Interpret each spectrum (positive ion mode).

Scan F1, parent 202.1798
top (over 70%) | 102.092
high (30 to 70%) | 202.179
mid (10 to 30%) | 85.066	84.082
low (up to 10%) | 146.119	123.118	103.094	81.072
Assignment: [M+H]+, C11H23NO2, CC1(C)CC(O)CC(C)(C)N1CCO, 4-Hydroxy-1-(2-hydroxyethyl)-2,2,6,6-tetramethylpiperidine [level 2]. RT 0.3 min.
Assigned peaks: m/z 202.179 precursor | m/z 102.092 C5H12NO+

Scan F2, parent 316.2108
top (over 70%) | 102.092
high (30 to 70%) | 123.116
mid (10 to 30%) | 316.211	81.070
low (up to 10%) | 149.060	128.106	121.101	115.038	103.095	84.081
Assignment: Ion C16H30NO5+, likely [M+H]+ of C16H29NO5; structure open. Class: Fatty Acyls. RT 2.4 min.
Assigned peaks: m/z 316.211 precursor | m/z 149.060 C9H9O2+ | m/z 128.106 C7H14NO+ | m/z 123.116 C9H15+ | m/z 102.092 C5H12NO+ | m/z 84.081 C5H10N+ | m/z 81.070 C6H9+
Possible structures for C16H29NO5 [M+H]+ (probability): 0.11 COC(=O)CCC(=O)OCCN1C(C)(C)CC(O)CC1(C)C | 0.03 CC1(C)CC(OC(=O)CCCC(=O)O)CC(C)(C)N1CCO (in silico) | 0.03 COC(=O)CCC(=O)OC1CC(C)(C)N(CCO)C(C)(C)C1 (in silico) | 0.83 something else

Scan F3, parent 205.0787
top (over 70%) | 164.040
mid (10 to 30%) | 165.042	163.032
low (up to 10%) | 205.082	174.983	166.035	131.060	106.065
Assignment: Ion C11H13N2S+, likely [M+H]+ of C11H12N2S; structure open. RT 3.2 min.
Assigned peaks: m/z 164.040 C8H8N2S+• | m/z 163.032 C8H7N2S+ | m/z 131.060 C8H7N2+ | m/z 106.065 C7H8N+

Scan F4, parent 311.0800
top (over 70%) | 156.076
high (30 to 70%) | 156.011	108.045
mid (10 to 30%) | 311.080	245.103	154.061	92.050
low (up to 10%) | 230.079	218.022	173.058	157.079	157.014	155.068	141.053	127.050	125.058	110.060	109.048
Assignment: The ion is C12H15N4O4S+. Class: Benzene and substituted derivatives. RT 3.8 min.
Assigned peaks: m/z 311.080 precursor | m/z 245.103 C12H13N4O2+ | m/z 218.022 C6H8N3O4S+ | m/z 156.076 C6H10N3O2+ | m/z 156.011 C6H6NO2S+ | m/z 154.061 C6H8N3O2+ | m/z 108.045 C6H6NO+ | m/z 92.050 C6H6N+

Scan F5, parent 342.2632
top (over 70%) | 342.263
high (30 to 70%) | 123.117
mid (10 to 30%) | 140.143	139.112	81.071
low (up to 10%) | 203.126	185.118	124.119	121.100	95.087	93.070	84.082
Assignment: The ion is C19H36NO4+. Class: Fatty Acyls. RT 4.1 min.
Assigned peaks: m/z 342.263 precursor | m/z 185.118 C10H17O3+ | m/z 140.143 C9H18N+ | m/z 139.112 C9H15O+ | m/z 123.117 C9H15+ | m/z 93.070 C7H9+

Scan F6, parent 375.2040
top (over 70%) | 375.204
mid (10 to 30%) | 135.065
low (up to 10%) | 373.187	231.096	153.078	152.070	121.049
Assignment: The ion is C22H28N2NaO2+. Another ion of the same compound would help confirm this. RT 4.7 min.
Assigned peaks: m/z 375.204 precursor | m/z 153.078 C8H11NO2+•

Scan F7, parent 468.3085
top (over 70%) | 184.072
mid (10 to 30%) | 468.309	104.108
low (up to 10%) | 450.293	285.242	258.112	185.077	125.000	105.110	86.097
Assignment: Level 3: LPC 14:0 | C22H46NO7P | [M+H]+. The spectrum gives chain length, not branching or attachment site. RT 5.8 min.
Assigned peaks: m/z 468.309 precursor | m/z 184.072 C9H12O4+• | m/z 125.000 C2H6O4P+ | m/z 104.108 C5H14NO+

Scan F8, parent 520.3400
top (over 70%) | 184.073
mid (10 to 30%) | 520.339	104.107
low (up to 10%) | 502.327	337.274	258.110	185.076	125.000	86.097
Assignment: Level 3: LPC 18:2 | C26H50NO7P | [M+H]+. Double-bond position and branching are not determined. RT 6.2 min.
Assigned peaks: m/z 520.339 precursor | m/z 184.073 C5H15NO4P+ | m/z 125.000 C2H6O4P+ | m/z 104.107 C5H14NO+ | m/z 86.097 C5H12N+

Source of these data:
Organism or sample type: Mus musculus
Instrument: impact
Preparation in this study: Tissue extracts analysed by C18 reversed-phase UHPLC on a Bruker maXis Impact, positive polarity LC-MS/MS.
Material: vagina
Method: C18 RP-UHPLC positive maXis Impact
Treatment: GBS colonization
